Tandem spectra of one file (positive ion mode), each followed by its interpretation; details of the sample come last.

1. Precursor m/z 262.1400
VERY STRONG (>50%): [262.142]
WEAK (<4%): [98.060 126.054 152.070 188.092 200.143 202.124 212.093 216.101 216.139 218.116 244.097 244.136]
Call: No annotation. It comes off at 0.7 min.

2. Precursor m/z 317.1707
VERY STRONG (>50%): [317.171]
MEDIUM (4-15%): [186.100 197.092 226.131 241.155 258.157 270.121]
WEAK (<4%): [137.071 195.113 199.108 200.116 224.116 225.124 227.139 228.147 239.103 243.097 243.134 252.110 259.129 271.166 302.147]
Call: Main product ions: 241.155 C12H21N2O3+, 239.103 C11H15N2O4+, 199.108 C9H15N2O3+, 197.092 C9H13N2O3+. C14H25N2O6+; most likely C14H24N2O6 as [M+H]+. No structure assigned. It comes off at 1.5 min.

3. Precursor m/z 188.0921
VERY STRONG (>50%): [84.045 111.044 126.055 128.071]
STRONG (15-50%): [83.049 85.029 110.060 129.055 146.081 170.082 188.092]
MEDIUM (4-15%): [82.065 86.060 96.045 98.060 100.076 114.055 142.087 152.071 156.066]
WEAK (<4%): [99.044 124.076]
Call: Fragment formulas: 128.071 C6H10NO2+, 126.055 C6H8NO2+, 111.044 C6H7O2+, 84.045 C4H6NO+. Composition C8H14NO4+; not identified further. Likely class: Organooxygen compounds. May be an in-source fragment. It comes off at 1.0 min.

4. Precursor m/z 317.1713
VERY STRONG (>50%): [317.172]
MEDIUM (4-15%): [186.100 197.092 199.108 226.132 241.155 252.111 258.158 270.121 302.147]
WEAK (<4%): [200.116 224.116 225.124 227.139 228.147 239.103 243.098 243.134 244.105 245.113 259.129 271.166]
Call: C14H25N2O6+; most likely C14H24N2O6 as [M+H]+. No structure assigned. It comes off at 0.6 min.

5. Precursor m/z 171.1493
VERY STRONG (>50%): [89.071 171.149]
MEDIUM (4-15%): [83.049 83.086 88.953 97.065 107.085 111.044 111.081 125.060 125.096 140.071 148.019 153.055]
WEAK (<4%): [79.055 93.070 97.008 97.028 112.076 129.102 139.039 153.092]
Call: Fragment formulas: 125.096 C8H13O+, 89.071 C3H9N2O+, 83.086 C6H11+. C9H19N2O+; most likely C9H18N2O as [M+H]+. No structure assigned. It comes off at 1.4 min.

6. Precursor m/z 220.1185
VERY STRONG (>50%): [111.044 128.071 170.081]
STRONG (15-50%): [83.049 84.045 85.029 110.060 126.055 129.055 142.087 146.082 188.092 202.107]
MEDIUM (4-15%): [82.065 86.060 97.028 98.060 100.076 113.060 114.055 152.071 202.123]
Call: Fragments: 170.081 C8H12NO3+, 128.071 C6H10NO2+, 111.044 C6H7O2+. C9H18NO5+; most likely C9H17NO5 as [M+H]+. No structure assigned. It comes off at 1.0 min.

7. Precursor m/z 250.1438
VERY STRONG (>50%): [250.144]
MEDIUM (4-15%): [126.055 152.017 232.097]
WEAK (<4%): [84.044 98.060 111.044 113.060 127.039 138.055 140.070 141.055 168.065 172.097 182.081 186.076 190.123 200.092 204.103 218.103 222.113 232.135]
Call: Main product ions: 126.055 C6H8NO2+, 111.044 C6H7O2+. Composition C14H20NO3+; not identified further. It comes off at 1.2 min.

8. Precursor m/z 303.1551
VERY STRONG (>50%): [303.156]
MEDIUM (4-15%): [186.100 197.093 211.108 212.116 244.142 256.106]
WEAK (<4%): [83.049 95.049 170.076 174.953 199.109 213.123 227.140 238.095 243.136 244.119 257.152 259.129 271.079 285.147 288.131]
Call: Assigned ions: 227.140 C11H19N2O3+, 211.108 C10H15N2O3+, 197.093 C9H13N2O3+. C13H23N2O6+; most likely C13H22N2O6 as [M+H]+. No structure assigned. Likely class: Carboxylic acids and derivatives. It comes off at 1.0 min.

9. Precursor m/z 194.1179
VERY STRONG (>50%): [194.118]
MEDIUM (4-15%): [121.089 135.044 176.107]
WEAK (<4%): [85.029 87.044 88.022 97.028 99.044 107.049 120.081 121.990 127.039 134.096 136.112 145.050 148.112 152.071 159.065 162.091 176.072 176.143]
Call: Assigned ions: 176.107 C11H14NO+, 135.044 C8H7O2+. Composition C11H16NO2+; not identified further. It comes off at 0.7 min.

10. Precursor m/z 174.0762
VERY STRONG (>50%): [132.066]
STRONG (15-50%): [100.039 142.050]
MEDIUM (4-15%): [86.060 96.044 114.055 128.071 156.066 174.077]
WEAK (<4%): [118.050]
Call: Main product ions: 142.050 C6H8NO3+, 132.066 C5H10NO3+, 114.055 C5H8NO2+, 100.039 C4H6NO2+. C7H12NO4+; most likely C7H11NO4 as [M+H]+. No structure assigned. It comes off at 1.3 min.

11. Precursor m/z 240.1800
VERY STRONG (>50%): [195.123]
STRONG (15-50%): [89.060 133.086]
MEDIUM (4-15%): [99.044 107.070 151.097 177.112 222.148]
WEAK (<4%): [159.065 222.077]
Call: Peaks explained: 195.123 C8H19O5+, 177.112 C8H17O4+, 89.060 C4H9O2+. C10H26NO5+; most likely C10H22O5 as [M+NH4]+. No structure assigned. Likely class: Organooxygen compounds. It comes off at 1.5 min.
Candidates for C10H22O5 [M+NH4]+, with the chance of each: 3,6,9,12-Tetraoxatetradecan-1-ol, CCOCCOCCOCCOCCO: 0.43; none of these: 0.57

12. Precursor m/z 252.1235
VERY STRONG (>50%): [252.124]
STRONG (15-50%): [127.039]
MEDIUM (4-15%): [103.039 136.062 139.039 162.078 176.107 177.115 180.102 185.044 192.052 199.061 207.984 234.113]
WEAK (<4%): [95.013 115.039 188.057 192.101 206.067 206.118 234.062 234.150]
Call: Fragments: 234.113 C13H16NO3+, 180.102 C10H14NO2+, 176.107 C11H14NO+, 139.039 C7H7O3+, 127.039 C6H7O3+, 103.039 C4H7O3+. Composition C13H18NO4+; not identified further. It comes off at 1.0 min.

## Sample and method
Source given for the study: environmental samples
Instrument: Q Exactive
Material: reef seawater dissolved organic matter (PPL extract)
Setting: coral reef, Moorea
Extract: solid-phase extraction (PPL)
Project: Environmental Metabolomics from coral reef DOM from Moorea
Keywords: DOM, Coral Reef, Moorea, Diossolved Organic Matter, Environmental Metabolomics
